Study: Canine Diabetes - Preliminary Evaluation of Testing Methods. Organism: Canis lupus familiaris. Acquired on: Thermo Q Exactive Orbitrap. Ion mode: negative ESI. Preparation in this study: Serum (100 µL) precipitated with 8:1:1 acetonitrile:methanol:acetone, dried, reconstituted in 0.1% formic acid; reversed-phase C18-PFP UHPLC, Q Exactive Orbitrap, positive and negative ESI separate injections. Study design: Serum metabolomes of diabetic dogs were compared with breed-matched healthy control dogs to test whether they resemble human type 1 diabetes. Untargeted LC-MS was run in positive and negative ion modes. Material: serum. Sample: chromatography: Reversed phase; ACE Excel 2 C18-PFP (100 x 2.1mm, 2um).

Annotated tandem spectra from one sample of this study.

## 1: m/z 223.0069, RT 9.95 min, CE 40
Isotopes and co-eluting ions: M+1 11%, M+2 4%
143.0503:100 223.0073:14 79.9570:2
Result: Ion C10H7O4S-, likely [M-H]- of C10H8O4S; structure open. Class: Naphthalenes.
Chance of each structure for C10H8O4S [M-H]-: 2-naphthyl sulfate, O=S(=O)(O)Oc1ccc2ccccc2c1: 0.19; naphthalen-1-yl hydrogen sulfate, O=S(=O)(O)Oc1cccc2ccccc12: 0.09; none of these: 0.72
Peak assignments: 143.0503 C10H7O- (loss of SO3); 223.0073 C10H7O4S- precursor

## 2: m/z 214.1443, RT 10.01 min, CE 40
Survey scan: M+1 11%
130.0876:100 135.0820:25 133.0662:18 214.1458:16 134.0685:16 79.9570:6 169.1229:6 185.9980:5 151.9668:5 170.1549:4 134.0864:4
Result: Ion C11H20NO3-, likely [M-H]- of C11H21NO3; structure open. Class: Carboxylic acids and derivatives.
Peak assignments: 130.0876 C6H12NO2- (loss of C5H8O); 133.0662 C9H9O- (loss of C2H11NO2); 135.0820 C9H11O- (loss of C2H9NO2); 169.1229 C10H17O2- (loss of CH3NO); 170.1549 C10H20NO- (loss of CO2); 214.1458 C11H20NO3- precursor

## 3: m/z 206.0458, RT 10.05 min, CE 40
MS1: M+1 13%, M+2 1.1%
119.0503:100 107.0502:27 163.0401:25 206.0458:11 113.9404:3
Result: The ion is C10H8NO4-.
Peak assignments: 107.0502 C7H7O- (loss of C3HNO3); 119.0503 C8H7O- (loss of C2HNO3); 163.0401 C9H7O3- (loss of HNCO); 206.0458 C10H8NO4- precursor

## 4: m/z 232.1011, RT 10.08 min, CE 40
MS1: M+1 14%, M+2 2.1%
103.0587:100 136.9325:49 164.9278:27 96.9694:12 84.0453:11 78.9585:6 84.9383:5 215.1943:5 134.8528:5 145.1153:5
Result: Ion C10H18NO3S-, likely [M-H]- of C10H19NO3S; structure open. Class: Carboxylic acids and derivatives.
Chance of each structure for C10H19NO3S [M-H]-: 2-acetamido-3-(3-methylbutylsulfanyl)propanoic acid, CC(=O)NC(CSCCC(C)C)C(=O)O: 0.05; 2-acetamido-3-(2-methylbutylsulfanyl)propanoic acid, CCC(C)CSCC(NC(C)=O)C(=O)O: 0.04; 2-acetamido-3-pentylsulfanylpropanoic acid, CCCCCSCC(NC(C)=O)C(=O)O: 0.03; none of these: 0.88
Peak assignments: 84.0453 C4H6NO-; 103.0587 C5H11S-

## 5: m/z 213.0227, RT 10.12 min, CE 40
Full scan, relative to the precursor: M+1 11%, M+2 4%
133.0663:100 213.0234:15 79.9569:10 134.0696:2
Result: Ion C9H9O4S-, likely [M-H]- of C9H10O4S; structure open. Class: Organic sulfuric acids and derivatives.
Chance of each structure for C9H10O4S [M-H]-: (4-prop-1-enylphenyl) hydrogen sulfate, CC=Cc1ccc(OS(=O)(=O)O)cc1 (in silico): 0.13; none of these: 0.87
Peak assignments: 133.0663 C9H9O- (loss of SO3); 213.0234 C9H9O4S- precursor

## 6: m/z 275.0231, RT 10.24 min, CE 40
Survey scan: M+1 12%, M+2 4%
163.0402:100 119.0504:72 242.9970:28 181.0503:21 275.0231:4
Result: Ion C10H11O7S-, likely [M-H]- of C10H12O7S; structure open. Class: Benzene and substituted derivatives.
Peak assignments: 119.0504 C8H7O-; 163.0402 C9H7O3-; 181.0503 C9H9O4- (loss of CH2O3S); 242.9970 C9H7O6S- (loss of CH4O); 275.0231 C10H11O7S- precursor

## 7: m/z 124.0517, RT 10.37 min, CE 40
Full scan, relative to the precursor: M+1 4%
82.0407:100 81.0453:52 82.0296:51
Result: Ion C5H6N3O-, likely [M-H]- of C5H7N3O; structure open.
Chance of each structure for C5H7N3O [M-H]-: 2-amino-4-hydroxy-6-methylpyrimidine, Cc1cc(O)nc(N)n1: 0.08; 6-amino-2-imino-3H-pyridin-4-ol, N=C1CC(O)=CC(N)=N1: 0.05; none of these: 0.87
Peak assignments: 81.0453 C4H5N2- (loss of HNCO); 82.0296 C4H4NO- (loss of CH2N2); 82.0407 C3H4N3- (loss of C2H2O)

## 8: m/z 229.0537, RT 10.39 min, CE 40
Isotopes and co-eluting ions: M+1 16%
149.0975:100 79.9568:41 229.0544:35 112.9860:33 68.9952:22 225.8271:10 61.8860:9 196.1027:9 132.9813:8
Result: Ion C10H13O4S-, likely [M-H]- of C10H14O4S; structure open. Class: Organic sulfuric acids and derivatives.
Chance of each structure for C10H14O4S [M-H]-: thymol sulfate, Cc1ccc(C(C)C)c(OS(=O)(=O)O)c1: 0.07; (2-methyl-5-propan-2-ylphenyl) hydrogen sulfate, Cc1ccc(C(C)C)cc1OS(=O)(=O)O: 0.04; none of these: 0.89
Peak assignments: 149.0975 C10H13O- (loss of SO3); 229.0544 C10H13O4S- precursor

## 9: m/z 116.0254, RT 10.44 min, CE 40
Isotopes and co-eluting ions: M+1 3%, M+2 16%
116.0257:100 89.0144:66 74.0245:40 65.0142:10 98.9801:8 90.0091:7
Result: Ion C6H2N3-, likely [M-H]- of C6H3N3; structure open.
Chance of each structure for C6H3N3 [M-H]-: prop-1-ene-1,1,3-tricarbonitrile, N#CCC=C(C#N)C#N: 0.10; 1H-pyrrole-3,4-dicarbonitrile, N#Cc1c[nH]cc1C#N: 0.04; 1H-pyrrole-2,3-dicarbonitrile, N#Cc1cc[nH]c1C#N: 0.03; none of these: 0.83
Peak assignments: 90.0091 C4N3- (loss of C2H2); 116.0257 C6H2N3- precursor

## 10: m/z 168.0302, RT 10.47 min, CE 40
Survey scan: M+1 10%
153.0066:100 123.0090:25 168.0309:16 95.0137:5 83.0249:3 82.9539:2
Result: Ion C7H6NO4-, likely [M-H]- of C7H7NO4; structure open.
Chance of each structure for C7H7NO4 [M-H]-: 2-Methoxy-4-nitrophenol, COc1cc([N+](=O)[O-])ccc1O: 0.08; 2-Methoxy-5-nitrophenol, COc1ccc([N+](=O)[O-])cc1O: 0.07; none of these: 0.85
Peak assignments: 95.0137 C5H3O2- (loss of C2H3NO2); 168.0309 C7H6NO4- precursor

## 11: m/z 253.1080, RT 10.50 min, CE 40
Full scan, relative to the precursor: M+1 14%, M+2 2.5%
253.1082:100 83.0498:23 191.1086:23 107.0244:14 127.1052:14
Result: The ion is C13H17O5-.
Chance of each structure for C13H18O5 [M-H]-: 2,4,5-triacetylcyclohexane-1-carboxylic acid, CC(=O)C1CC(C(C)=O)C(C(=O)O)CC1C(C)=O: 0.07; CC1CC2OC(=O)C(C(=O)O)C2CC=C1CCO (in silico): 0.03; none of these: 0.90
Peak assignments: 83.0498 C5H7O-; 191.1086 C12H15O2- (loss of CH2O3); 253.1082 C13H17O5- precursor

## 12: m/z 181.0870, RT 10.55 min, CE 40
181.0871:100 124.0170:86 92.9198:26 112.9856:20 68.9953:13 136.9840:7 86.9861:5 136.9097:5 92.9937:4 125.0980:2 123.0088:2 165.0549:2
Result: Ion C10H13O3-, likely [M-H]- of C10H14O3; structure open. Class: Benzene and substituted derivatives.
Peak assignments: 124.0170 C6H4O3-•; 181.0871 C10H13O3- precursor

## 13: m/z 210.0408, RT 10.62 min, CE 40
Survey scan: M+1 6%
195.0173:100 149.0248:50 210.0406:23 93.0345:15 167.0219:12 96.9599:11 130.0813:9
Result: Ion C9H8NO5-, likely [M-H]- of C9H9NO5; structure open.
Chance of each structure for C9H9NO5 [M-H]-: Topaquinone, NC(CC1=CC(=O)C(=O)C=C1O)C(=O)O: 0.44; none of these: 0.56
Peak assignments: 93.0345 C6H5O-; 149.0248 C8H5O3- (loss of CH3NO2); 167.0219 C7H5NO4-•; 195.0173 C8H5NO5-•; 210.0406 C9H8NO5- precursor

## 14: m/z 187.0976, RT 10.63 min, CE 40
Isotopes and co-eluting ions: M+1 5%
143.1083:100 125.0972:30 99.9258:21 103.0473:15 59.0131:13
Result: Ion C9H15O4-, likely [M-H]- of C9H16O4; structure open. Class: Fatty Acyls.
Chance of each structure for C9H16O4 [M-H]-: 3,4-dimethylheptanedioic acid, CC(CCC(=O)O)C(C)CC(=O)O: 0.13; 3-(2-methylpropyl)pentanedioic acid, CC(C)CC(CC(=O)O)CC(=O)O: 0.04; 3-butylpentanedioic acid, CCCCC(CC(=O)O)CC(=O)O: 0.03; none of these: 0.80
Peak assignments: 59.0131 C2H3O2-; 125.0972 C8H13O- (loss of CH2O3); 143.1083 C8H15O2- (loss of CO2)

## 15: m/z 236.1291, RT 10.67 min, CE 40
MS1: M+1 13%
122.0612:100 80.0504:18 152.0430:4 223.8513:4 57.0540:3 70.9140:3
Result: The ion is C13H18NO3-.
Peak assignments: 80.0504 C5H6N-; 122.0612 C7H8NO-

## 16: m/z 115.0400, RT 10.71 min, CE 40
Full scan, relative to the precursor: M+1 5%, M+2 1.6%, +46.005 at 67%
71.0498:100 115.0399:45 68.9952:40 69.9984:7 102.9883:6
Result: Ion C5H7O3-, likely [M-H]- of C5H8O3; structure open.
Chance of each structure for C5H8O3 [M-H]-: 5-oxopentanoate, O=CCCCC(=O)O: 0.33; 3-Oxopentanoic acid, CCC(=O)CC(=O)O: 0.10; alpha-Ketoisovaleric acid, CC(C)C(=O)C(=O)O: 0.04; none of these: 0.53
Peak assignments: 71.0498 C4H7O- (loss of CO2); 115.0399 C5H7O3- precursor

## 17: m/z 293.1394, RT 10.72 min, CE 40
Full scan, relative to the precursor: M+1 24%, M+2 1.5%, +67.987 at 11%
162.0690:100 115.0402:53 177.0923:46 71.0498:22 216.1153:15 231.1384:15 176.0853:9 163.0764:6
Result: The ion is C16H21O5-.
Peak assignments: 71.0498 C4H7O-; 115.0402 C5H7O3-; 162.0690 C10H10O2-•; 163.0764 C10H11O2-; 177.0923 C11H13O2-; 216.1153 C14H16O2-•; 231.1384 C15H19O2- (loss of CH2O3)

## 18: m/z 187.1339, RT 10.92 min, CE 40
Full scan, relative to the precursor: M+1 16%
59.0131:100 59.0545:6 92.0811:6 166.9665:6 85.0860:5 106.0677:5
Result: The ion is C10H19O3-.
Peak assignments: 59.0131 C2H3O2-

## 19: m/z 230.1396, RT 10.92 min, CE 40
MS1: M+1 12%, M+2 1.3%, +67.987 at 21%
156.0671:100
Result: Ion C11H20NO4-, likely [M-H]- of C11H21NO4; structure open. Class: Carboxylic acids and derivatives.
Chance of each structure for C11H21NO4 [M-H]-: CC(C)CC(NC(=O)OC(C)(C)C)C(=O)O: 0.26; Boc-isoleucine, CCC(C)C(NC(=O)OC(C)(C)C)C(=O)O: 0.07; CC(C)(C)OC(=O)NC(C(=O)O)C(C)(C)C: 0.05; none of these: 0.62
Peak assignments: 156.0671 C7H10NO3- (loss of C4H10O)

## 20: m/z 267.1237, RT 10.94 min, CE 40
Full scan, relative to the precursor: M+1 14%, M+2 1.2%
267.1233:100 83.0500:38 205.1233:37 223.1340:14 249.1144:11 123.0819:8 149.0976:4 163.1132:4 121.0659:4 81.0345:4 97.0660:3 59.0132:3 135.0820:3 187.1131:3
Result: Ion C14H19O5-, likely [M-H]- of C14H20O5; structure open.
Chance of each structure for C14H20O5 [M-H]-: 5-[5-(4-carboxybutyl)furan-2-yl]pentanoic acid, O=C(O)CCCCc1ccc(CCCCC(=O)O)o1: 0.30; O=C(O)CCCC=CCC1C2CCC(O2)C1C(=O)O: 0.16; CC1CCC2CC(=O)OC3OC4(C)CCC1C23OO4: 0.07; 2-[3-(carboxymethyl)-5-hydroxy-1-adamantyl]acetic acid, O=C(O)CC12CC3CC(O)(C1)CC(CC(=O)O)(C3)C2: 0.04; 3,4-dimethyl-5-carboxyethyl-2-furanpentanoic acid, Cc1c(CCCCC(=O)O)oc(CCC(=O)O)c1C: 0.04; none of these: 0.39
Peak assignments: 59.0132 C2H3O2-; 81.0345 C5H5O-; 83.0500 C5H7O-; 97.0660 C6H9O-; 121.0659 C8H9O-; 123.0819 C8H11O-; 135.0820 C9H11O-; 149.0976 C10H13O-; 163.1132 C11H15O-; 187.1131 C13H15O- (loss of CH4O4); 205.1233 C13H17O2- (loss of CH2O3); 223.1340 C13H19O3- (loss of CO2); 267.1233 C14H19O5- precursor

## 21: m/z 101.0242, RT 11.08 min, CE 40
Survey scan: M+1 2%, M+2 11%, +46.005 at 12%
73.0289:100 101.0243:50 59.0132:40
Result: The ion is C4H5O3-.
Peak assignments: 59.0132 C2H3O2- (loss of C2H2O); 73.0289 C3H5O2- (loss of CO); 101.0243 C4H5O3- precursor

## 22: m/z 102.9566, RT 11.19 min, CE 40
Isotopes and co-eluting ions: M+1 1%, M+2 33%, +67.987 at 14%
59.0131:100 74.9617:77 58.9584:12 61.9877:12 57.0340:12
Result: Unassigned.

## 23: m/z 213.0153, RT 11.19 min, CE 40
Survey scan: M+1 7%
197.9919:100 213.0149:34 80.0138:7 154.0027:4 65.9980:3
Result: Tentative composition C7H5N2O6-.
Peak assignments: 80.0138 C4H2NO-; 213.0149 C7H5N2O6- precursor

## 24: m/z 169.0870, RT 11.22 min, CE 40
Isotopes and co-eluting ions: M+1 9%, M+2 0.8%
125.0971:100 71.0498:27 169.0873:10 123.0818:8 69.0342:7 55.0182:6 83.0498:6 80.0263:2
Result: The ion is C9H13O3-. Another ion of the same compound would help confirm this.
Peak assignments: 55.0182 C3H3O-; 69.0342 C4H5O-; 71.0498 C4H7O- (loss of C5H6O2); 83.0498 C5H7O- (loss of C4H6O2); 123.0818 C8H11O- (loss of CH2O2); 125.0971 C8H13O- (loss of CO2); 169.0873 C9H13O3- precursor

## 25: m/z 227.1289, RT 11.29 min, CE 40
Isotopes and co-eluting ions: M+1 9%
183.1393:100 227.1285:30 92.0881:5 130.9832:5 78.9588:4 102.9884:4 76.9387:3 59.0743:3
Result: Ion C12H19O4-, likely [M-H]- of C12H20O4; structure open.
Peak assignments: 183.1393 C11H19O2- (loss of CO2); 227.1285 C12H19O4- precursor

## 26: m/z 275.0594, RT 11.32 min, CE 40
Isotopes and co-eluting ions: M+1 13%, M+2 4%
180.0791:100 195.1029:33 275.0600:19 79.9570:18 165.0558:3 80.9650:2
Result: Ion C11H15O6S-, likely [M-H]- of C11H16O6S; structure open. Class: Organic sulfuric acids and derivatives.
Peak assignments: 180.0791 C10H12O3-•; 195.1029 C11H15O3- (loss of SO3); 275.0600 C11H15O6S- precursor

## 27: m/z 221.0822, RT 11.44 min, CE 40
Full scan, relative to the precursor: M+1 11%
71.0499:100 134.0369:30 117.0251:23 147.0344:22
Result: Ion C12H13O4-, likely [M-H]- of C12H14O4; structure open. Class: Benzene and substituted derivatives.
Chance of each structure for C12H14O4 [M-H]-: Monobutyl phthalate, CCCCOC(=O)c1ccccc1C(=O)O: 0.36; none of these: 0.64
Peak assignments: 71.0499 C4H7O-; 134.0369 C8H6O2-•

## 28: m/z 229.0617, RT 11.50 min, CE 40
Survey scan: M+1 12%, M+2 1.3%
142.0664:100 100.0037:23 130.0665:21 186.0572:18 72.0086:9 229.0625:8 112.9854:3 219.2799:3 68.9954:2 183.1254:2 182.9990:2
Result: Ion C12H9N2O3-, likely [M-H]- of C12H10N2O3; structure open. Class: Indoles and derivatives.
Chance of each structure for C12H10N2O3 [M-H]-: 3-(1H-indol-3-yl)-2-isocyanatopropanoic acid, O=C=NC(Cc1c[nH]c2ccccc12)C(=O)O: 0.48; O=c1[nH]c(Cc2c[nH]c3ccccc23)c(O)o1 (in silico): 0.03; 5-hydroxy-4-(1H-indol-2-ylmethyl)-3H-1,3-oxazol-2-one, O=c1[nH]c(Cc2cc3ccccc3[nH]2)c(O)o1: 0.03; none of these: 0.46
Peak assignments: 72.0086 C2H2NO2-; 100.0037 C3H2NO3-; 130.0665 C9H8N- (loss of C3HNO3); 142.0664 C10H8N- (loss of C2HNO3); 229.0625 C12H9N2O3- precursor

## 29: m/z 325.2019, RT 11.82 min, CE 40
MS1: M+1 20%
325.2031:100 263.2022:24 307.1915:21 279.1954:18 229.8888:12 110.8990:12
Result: The ion is C18H29O5-.
Peak assignments: 263.2022 C17H27O2- (loss of CH2O3); 307.1915 C18H27O4- (loss of H2O); 325.2031 C18H29O5- precursor

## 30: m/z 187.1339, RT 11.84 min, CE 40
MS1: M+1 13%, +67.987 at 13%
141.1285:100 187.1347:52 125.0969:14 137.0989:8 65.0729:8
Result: The ion is C10H19O3-.
Peak assignments: 125.0969 C8H13O- (loss of C2H6O2); 141.1285 C9H17O- (loss of CH2O2); 187.1347 C10H19O3- precursor

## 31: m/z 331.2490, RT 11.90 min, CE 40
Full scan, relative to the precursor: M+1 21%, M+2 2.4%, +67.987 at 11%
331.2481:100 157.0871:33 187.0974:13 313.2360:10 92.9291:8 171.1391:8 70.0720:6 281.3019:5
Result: Ion C18H35O5-, likely [M-H]- of C18H36O5; structure open. Class: Fatty Acyls.
Peak assignments: 157.0871 C8H13O3-; 171.1391 C10H19O2-; 187.0974 C9H15O4-; 331.2481 C18H35O5- precursor

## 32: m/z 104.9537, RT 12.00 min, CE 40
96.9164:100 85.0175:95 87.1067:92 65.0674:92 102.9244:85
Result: Not annotated.

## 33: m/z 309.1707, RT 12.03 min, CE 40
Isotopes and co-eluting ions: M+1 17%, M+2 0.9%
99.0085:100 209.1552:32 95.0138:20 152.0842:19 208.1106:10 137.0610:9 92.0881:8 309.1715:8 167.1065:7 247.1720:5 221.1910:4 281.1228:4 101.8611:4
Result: The ion is C17H25O5-.
Peak assignments: 95.0138 C5H3O2-; 99.0085 C4H3O3-; 137.0610 C8H9O2-; 152.0842 C9H12O2-•; 208.1106 C12H16O3-•; 209.1552 C13H21O2-; 221.1910 C15H25O- (loss of C2O4); 309.1715 C17H25O5- precursor
